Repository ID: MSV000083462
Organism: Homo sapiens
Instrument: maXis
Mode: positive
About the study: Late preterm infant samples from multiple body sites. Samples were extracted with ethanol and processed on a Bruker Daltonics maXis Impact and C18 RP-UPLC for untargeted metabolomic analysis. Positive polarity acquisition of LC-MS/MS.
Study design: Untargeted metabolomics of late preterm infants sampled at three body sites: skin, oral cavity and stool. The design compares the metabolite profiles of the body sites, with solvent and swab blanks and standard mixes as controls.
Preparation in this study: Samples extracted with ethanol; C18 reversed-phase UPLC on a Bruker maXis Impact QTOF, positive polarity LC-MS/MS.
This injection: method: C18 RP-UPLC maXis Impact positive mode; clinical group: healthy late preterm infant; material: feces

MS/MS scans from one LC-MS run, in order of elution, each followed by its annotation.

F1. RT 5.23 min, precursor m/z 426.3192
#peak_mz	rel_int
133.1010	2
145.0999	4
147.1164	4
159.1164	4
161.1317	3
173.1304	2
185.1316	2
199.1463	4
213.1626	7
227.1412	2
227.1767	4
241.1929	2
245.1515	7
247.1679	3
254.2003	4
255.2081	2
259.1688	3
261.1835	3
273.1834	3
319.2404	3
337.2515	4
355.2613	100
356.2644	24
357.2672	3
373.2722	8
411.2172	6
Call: [M+NH4]+ of C24H40O5. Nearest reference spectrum cholic acid, CC(CCC(=O)O)C1CCC2C3C(O)CC4CC(O)CCC4(C)C3CC(O)C12C; the fit is partial, so an isomer is as likely. Compound class: Lipids and lipid-like molecules > Steroids and steroid derivatives.
Fragment ions: 133.1010: C10H13+; 145.0999: C11H13+; 147.1164: C11H15+; 159.1164: C12H15+; 161.1317: C12H17+; 185.1316: C14H17+; 199.1463: C15H19+; 213.1626: C16H21+; 227.1412: C16H19O+; 337.2515: C24H33O+ (H11NO4 lost); 355.2613: C24H35O2+ (H9NO3 lost); 373.2722: C24H37O3+ (2 H2O + NH3 lost)

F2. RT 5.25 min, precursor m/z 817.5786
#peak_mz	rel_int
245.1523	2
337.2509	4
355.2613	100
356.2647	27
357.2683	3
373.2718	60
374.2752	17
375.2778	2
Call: Composition C48H81O10+; not identified further. Likely class: Steroids and steroid derivatives.
Chance of each structure for C24H40O5 [2M+H]+: 30% cholic acid, CC(CCC(=O)O)C1CCC2C3C(O)CC4CC(O)CCC4(C)C3CC(O)C12C; 70% none of these
Fragment ions: 337.2509: C24H33O+; 355.2613: C24H35O2+; 373.2718: C24H37O3+

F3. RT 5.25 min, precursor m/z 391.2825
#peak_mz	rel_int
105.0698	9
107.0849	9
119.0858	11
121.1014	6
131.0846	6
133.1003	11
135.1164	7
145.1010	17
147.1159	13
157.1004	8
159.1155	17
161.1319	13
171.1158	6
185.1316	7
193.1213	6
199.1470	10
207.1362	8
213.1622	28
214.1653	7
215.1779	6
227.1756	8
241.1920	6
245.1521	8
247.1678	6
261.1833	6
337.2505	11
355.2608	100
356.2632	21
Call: [M+H-H2O]+, C24H40O5, CC(CCC(=O)O)C1CCC2C3C(O)CC4CC(O)CCC4(C)C3CC(O)C12C, cholic acid [level 2] The spectrum does not separate it from CC(CCC(=O)O)C1CCC2(O)C3C(O)CC4CC(O)CCC4(C)C3CCC12C.
Fragment ions: 105.0698: C8H9+; 107.0849: C8H11+; 119.0858: C9H11+; 121.1014: C9H13+; 131.0846: C10H11+; 133.1003: C10H13+; 135.1164: C10H15+; 145.1010: C11H13+; 147.1159: C11H15+; 157.1004: C12H13+; 159.1155: C12H15+; 161.1319: C12H17+; 171.1158: C13H15+; 185.1316: C14H17+; 193.1213: C12H17O2+; 199.1470: C15H19+; 207.1362: C13H19O2+; 213.1622: C16H21+; 215.1779: C16H23+; 245.1521: C16H21O2+; 247.1678: C16H23O2+; 261.1833: C17H25O2+; 337.2505: C24H33O+ (3 H2O lost); 355.2608: C24H35O2+ (2 H2O lost)

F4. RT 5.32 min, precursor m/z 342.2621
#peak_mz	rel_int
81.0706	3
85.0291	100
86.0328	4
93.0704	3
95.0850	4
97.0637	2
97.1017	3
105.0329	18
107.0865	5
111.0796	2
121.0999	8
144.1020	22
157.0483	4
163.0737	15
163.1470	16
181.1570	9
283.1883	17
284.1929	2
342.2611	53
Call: Level 3: CAR 12:1 | C19H35NO4 | [M+H]+.
Fragment ions: 85.0291: C4H5O2+; 95.0850: C7H11+; 105.0329: C7H5O+; 121.0999: C9H13+; 144.1020: C7H14NO2+; 163.1470: C12H19+; 181.1570: C12H21O+; 283.1883: C16H27O4+ (C3H9N lost); 342.2611: C19H36NO4+ precursor

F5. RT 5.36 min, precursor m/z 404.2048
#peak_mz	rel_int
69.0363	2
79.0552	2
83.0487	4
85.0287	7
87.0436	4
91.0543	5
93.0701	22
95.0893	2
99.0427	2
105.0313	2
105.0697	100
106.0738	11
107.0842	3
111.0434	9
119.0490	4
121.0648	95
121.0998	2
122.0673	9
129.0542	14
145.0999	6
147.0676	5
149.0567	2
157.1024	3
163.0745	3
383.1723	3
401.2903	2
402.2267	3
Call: C22H30NO6+; most likely C22H26O6 as [M+NH4]+. No structure assigned.
Chance of each structure for C22H26O6 [M+NH4]+: 47% Cc1ccc(C2OC3COC(c4ccc(C)cc4)OC3C(C(O)CO)O2)cc1; 9% Cc1ccc(C2OCC(C(O)C(O)C3COC(c4ccc(C)cc4)O3)O2)cc1; 4% Cc1ccccc1C1OC2COC(c3ccccc3C)OC2C(C(O)CO)O1; 3% Cc1ccc(C2OCC(C3OC(c4ccc(C)cc4)OC3C(O)CO)O2)cc1; 37% none of these
Fragment ions: 83.0487: C5H7O+; 85.0287: C4H5O2+; 87.0436: C4H7O2+; 91.0543: C7H7+; 93.0701: C7H9+; 105.0697: C8H9+; 111.0434: C6H7O2+; 121.0648: C8H9O+; 129.0542: C6H9O3+; 145.0999: C11H13+

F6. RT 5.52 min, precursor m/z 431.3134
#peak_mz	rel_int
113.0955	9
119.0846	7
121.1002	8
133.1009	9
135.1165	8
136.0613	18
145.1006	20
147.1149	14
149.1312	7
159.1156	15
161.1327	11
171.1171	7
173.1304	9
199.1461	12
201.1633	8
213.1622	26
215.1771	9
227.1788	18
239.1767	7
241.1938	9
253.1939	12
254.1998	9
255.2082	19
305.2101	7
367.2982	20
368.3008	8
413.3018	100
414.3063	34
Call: Level 2: C27H46O6 | [M+H-2H2O]+ | CC(CCCC(CO)C(=O)O)C1CCC2C3C(O)CC4CC(O)CCC4(C)C3CC(O)C12C.
Fragment ions: 119.0846: C9H11+; 121.1002: C9H13+; 133.1009: C10H13+; 135.1165: C10H15+; 145.1006: C11H13+; 149.1312: C11H17+; 159.1156: C12H15+; 161.1327: C12H17+; 171.1171: C13H15+; 201.1633: C15H21+; 213.1622: C16H21+; 227.1788: C17H23+; 241.1938: C18H25+; 253.1939: C19H25+; 255.2082: C19H27+; 305.2101: C19H29O3+; 413.3018: C27H41O3+ (H2O lost)

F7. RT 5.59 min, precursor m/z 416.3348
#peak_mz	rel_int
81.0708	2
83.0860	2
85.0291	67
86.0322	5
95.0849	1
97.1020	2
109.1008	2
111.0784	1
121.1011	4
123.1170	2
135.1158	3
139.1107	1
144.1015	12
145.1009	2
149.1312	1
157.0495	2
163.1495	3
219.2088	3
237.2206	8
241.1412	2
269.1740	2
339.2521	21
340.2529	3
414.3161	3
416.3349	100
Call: acylcarnitine; CAR 16:0;O; C23H45NO5; [M+H]+.
Fragment ions: 85.0291: C4H5O2+; 121.1011: C9H13+; 135.1158: C10H15+; 144.1015: C7H14NO2+; 219.2088: C16H27+; 237.2206: C16H29O+; 339.2521: C20H35O4+ (C3H11NO lost); 416.3349: C23H46NO5+ precursor

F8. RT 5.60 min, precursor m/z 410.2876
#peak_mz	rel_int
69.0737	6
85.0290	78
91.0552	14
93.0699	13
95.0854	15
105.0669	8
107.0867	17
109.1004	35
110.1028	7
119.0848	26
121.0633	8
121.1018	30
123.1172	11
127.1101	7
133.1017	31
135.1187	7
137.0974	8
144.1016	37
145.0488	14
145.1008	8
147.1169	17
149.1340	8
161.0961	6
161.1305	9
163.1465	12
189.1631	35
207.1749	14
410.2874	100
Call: [M+H]+ of CAR 16:3;O, C23H39NO5 (rule-based lipid annotation). The places of the oxygens and of any double bond are not determined.
Fragment ions: 85.0290: C4H5O2+; 93.0699: C7H9+; 95.0854: C7H11+; 109.1004: C8H13+; 119.0848: C9H11+; 123.1172: C9H15+; 133.1017: C10H13+; 144.1016: C7H14NO2+; 145.0488: C6H9O4+; 145.1008: C11H13+; 147.1169: C11H15+; 161.0961: C11H13O+; 163.1465: C12H19+; 189.1631: C14H21+; 207.1749: C14H23O+; 410.2874: C23H40NO5+ precursor

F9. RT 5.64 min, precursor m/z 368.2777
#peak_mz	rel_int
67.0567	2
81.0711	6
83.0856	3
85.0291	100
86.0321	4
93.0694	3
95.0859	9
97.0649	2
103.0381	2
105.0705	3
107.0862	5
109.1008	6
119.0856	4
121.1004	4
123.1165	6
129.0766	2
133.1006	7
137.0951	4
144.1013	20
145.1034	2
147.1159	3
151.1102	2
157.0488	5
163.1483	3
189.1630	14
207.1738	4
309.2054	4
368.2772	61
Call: acylcarnitine; CAR 14:2; C21H37NO4; [M+H]+.
Fragment ions: 85.0291: C4H5O2+; 95.0859: C7H11+; 107.0862: C8H11+; 109.1008: C8H13+; 123.1165: C9H15+; 133.1006: C10H13+; 144.1013: C7H14NO2+; 157.0488: C7H9O4+; 189.1630: C14H21+; 309.2054: C18H29O4+ (C3H9N lost); 368.2772: C21H38NO4+ precursor

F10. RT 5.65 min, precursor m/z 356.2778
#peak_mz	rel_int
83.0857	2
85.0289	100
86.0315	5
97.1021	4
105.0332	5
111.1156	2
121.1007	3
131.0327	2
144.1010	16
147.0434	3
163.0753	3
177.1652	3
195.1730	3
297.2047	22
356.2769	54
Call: Level 3: CAR 13:1 | C20H37NO4 | [M+H]+.
Fragment ions: 85.0289: C4H5O2+; 105.0332: C7H5O+; 144.1010: C7H14NO2+; 297.2047: C17H29O4+ (C3H9N lost); 356.2769: C20H38NO4+ precursor

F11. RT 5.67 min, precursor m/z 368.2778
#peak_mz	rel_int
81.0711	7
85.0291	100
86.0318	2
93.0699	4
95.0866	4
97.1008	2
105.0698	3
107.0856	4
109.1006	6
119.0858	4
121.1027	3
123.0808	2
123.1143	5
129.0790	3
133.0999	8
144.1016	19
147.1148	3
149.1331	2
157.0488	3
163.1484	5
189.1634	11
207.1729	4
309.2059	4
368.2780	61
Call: acylcarnitine; CAR 14:2; C21H37NO4; [M+H]+.
Fragment ions: 85.0291: C4H5O2+; 93.0699: C7H9+; 109.1006: C8H13+; 133.0999: C10H13+; 144.1016: C7H14NO2+; 163.1484: C12H19+; 189.1634: C14H21+; 368.2780: C21H38NO4+ precursor

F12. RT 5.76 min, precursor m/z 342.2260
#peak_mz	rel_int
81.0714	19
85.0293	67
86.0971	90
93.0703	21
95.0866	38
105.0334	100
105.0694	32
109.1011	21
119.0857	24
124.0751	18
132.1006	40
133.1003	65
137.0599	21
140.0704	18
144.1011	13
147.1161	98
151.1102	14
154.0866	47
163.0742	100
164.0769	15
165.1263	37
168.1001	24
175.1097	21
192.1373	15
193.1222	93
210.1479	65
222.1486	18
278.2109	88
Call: Lipid: CAR 11:2;O (C18H31NO5, [M+H]+).
Fragment ions: 86.0971: C5H12N+; 93.0703: C7H9+; 105.0334: C7H5O+; 105.0694: C8H9+; 109.1011: C8H13+; 119.0857: C9H11+; 124.0751: C7H10NO+; 132.1006: C6H14NO2+; 133.1003: C10H13+; 137.0599: C8H9O2+; 140.0704: C7H10NO2+; 144.1011: C7H14NO2+; 147.1161: C11H15+; 154.0866: C8H12NO2+; 163.0742: C10H11O2+; 165.1263: C11H17O+; 192.1373: C12H18NO+; 193.1222: C12H17O2+; 210.1479: C12H20NO2+; 222.1486: C13H20NO2+; 278.2109: C17H28NO2+ (CH2O2 + H2O lost)

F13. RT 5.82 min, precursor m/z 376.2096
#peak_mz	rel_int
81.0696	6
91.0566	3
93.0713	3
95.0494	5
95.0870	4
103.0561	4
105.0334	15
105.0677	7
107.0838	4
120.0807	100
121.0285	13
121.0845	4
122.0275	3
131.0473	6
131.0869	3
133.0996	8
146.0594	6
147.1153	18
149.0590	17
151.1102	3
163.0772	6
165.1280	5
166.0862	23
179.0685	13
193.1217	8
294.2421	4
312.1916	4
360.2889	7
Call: C21H30NO5+; most likely C21H29NO5 as [M+H]+. No structure assigned. Likely class: Carboxylic acids and derivatives.
Fragment ions: 81.0696: C6H9+; 95.0494: C6H7O+; 105.0334: C7H5O+; 120.0807: C8H10N+; 121.0285: C7H5O2+; 146.0594: C9H8NO+; 147.1153: C11H15+; 149.0590: C9H9O2+; 166.0862: C9H12NO2+; 179.0685: C10H11O3+; 193.1217: C12H17O2+

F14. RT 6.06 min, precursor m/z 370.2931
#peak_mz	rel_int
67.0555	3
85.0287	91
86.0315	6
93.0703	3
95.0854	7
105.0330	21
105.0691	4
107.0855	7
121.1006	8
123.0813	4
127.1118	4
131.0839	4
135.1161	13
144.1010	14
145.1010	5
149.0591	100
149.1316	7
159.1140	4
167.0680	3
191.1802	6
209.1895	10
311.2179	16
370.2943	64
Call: Fragments are those of a acylcarnitine. Mass fits CAR 14:1, C21H39NO4, as [M+H]+.
Fragment ions: 85.0287: C4H5O2+; 95.0854: C7H11+; 105.0330: C7H5O+; 105.0691: C8H9+; 107.0855: C8H11+; 121.1006: C9H13+; 127.1118: C8H15O+; 135.1161: C10H15+; 144.1010: C7H14NO2+; 145.1010: C11H13+; 149.0591: C9H9O2+; 149.1316: C11H17+; 209.1895: C14H25O+; 370.2943: C21H40NO4+ precursor

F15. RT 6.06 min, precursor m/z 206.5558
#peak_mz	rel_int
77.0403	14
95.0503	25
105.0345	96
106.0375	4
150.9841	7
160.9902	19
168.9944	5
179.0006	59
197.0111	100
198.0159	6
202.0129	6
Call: No annotation.

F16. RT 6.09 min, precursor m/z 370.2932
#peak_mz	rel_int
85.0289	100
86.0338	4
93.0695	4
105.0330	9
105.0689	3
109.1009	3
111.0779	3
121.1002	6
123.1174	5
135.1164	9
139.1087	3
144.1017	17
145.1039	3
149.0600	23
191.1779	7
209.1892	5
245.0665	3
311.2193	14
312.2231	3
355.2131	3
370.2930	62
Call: CAR 14:1, C21H39NO4, [M+H]+; acylcarnitine by its class-specific fragments.
Fragment ions: 85.0289: C4H5O2+; 105.0330: C7H5O+; 121.1002: C9H13+; 123.1174: C9H15+; 135.1164: C10H15+; 144.1017: C7H14NO2+; 149.0600: C9H9O2+; 191.1779: C14H23+; 209.1892: C14H25O+; 311.2193: C18H31O4+ (C3H9N lost); 370.2930: C21H40NO4+ precursor

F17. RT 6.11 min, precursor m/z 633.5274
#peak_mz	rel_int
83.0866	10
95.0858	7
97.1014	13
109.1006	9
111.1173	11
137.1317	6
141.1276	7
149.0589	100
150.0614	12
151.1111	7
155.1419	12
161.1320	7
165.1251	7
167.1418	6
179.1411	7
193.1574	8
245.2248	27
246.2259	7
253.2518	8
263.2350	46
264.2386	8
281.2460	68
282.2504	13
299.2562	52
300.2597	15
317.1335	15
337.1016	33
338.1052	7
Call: Composition C36H73O8+; not identified further. Likely class: Fatty Acyls.
Fragment ions: 95.0858: C7H11+; 97.1014: C7H13+; 109.1006: C8H13+; 111.1173: C8H15+; 137.1317: C10H17+; 141.1276: C9H17O+; 149.0589: C9H9O2+; 151.1111: C10H15O+; 155.1419: C10H19O+; 161.1320: C12H17+; 167.1418: C11H19O+; 193.1574: C13H21O+; 245.2248: C18H29+; 253.2518: C17H33O+; 263.2350: C18H31O+; 281.2460: C18H33O2+; 299.2562: C18H35O3+

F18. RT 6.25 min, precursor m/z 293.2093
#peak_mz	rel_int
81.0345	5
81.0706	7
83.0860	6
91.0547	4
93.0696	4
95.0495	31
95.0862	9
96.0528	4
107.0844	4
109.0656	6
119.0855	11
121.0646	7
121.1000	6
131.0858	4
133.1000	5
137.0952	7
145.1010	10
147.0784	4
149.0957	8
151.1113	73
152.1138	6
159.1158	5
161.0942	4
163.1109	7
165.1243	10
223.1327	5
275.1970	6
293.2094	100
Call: Composition C18H29O3+; not identified further.
Fragment ions: 81.0706: C6H9+; 83.0860: C6H11+; 91.0547: C7H7+; 93.0696: C7H9+; 95.0495: C6H7O+; 95.0862: C7H11+; 107.0844: C8H11+; 119.0855: C9H11+; 121.0646: C8H9O+; 121.1000: C9H13+; 131.0858: C10H11+; 133.1000: C10H13+; 137.0952: C9H13O+; 145.1010: C11H13+; 149.0957: C10H13O+; 151.1113: C10H15O+; 159.1158: C12H15+; 163.1109: C11H15O+; 223.1327: C13H19O3+ (C5H10 lost); 293.2094: C18H29O3+ precursor

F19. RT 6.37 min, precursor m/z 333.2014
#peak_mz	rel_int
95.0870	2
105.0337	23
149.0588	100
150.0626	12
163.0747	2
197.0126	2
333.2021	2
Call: Unassigned.

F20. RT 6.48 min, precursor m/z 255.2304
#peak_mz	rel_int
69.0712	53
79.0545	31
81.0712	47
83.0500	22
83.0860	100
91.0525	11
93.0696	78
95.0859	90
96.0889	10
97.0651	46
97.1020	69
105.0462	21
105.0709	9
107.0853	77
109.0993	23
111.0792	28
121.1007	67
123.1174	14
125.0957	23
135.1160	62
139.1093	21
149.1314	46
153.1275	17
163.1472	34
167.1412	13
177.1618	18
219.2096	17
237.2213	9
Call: Composition C16H31O2+; not identified further.
Fragment ions: 79.0545: C6H7+; 83.0860: C6H11+; 93.0696: C7H9+; 95.0859: C7H11+; 97.0651: C6H9O+; 107.0853: C8H11+; 111.0792: C7H11O+; 121.1007: C9H13+; 123.1174: C9H15+; 125.0957: C8H13O+; 135.1160: C10H15+; 153.1275: C10H17O+; 219.2096: C16H27+ (2 H2O lost); 237.2213: C16H29O+ (H2O lost)

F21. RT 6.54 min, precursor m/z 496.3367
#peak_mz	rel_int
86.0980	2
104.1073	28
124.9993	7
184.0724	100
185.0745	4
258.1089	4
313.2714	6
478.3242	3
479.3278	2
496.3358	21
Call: LPC 16:0, C24H50NO7P, [M+H]+; lysophosphatidylcholine by its class-specific fragments.
Fragment ions: 104.1073: C5H14NO+; 124.9993: C2H6O4P+; 184.0724: C5H15NO4P+; 258.1089: C8H21NO6P+; 313.2714: C19H37O3+; 496.3358: C24H51NO7P+ precursor

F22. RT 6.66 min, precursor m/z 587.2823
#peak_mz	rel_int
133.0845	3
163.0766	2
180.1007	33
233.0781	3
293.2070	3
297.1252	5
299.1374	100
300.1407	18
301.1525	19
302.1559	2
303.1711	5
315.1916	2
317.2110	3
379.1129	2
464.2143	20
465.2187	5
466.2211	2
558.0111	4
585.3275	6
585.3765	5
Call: C33H39N4O6+; most likely C33H38N4O6 as [M+H]+. No structure assigned. Likely class: Tetrapyrroles and derivatives.
Chance of each structure for C33H38N4O6 [M+H]+: 44% C=CC1=C(C)C(=Cc2[nH]c(Cc3[nH]c(CC4NC(=O)C(C)=C4C=C)c(C)c3CCC(=O)O)c(CCC(=O)O)c2C)NC1=O; 56% none of these
Fragment ions: 180.1007: C10H14NO2+; 299.1374: C17H19N2O3+; 301.1525: C17H21N2O3+; 464.2143: C26H30N3O5+
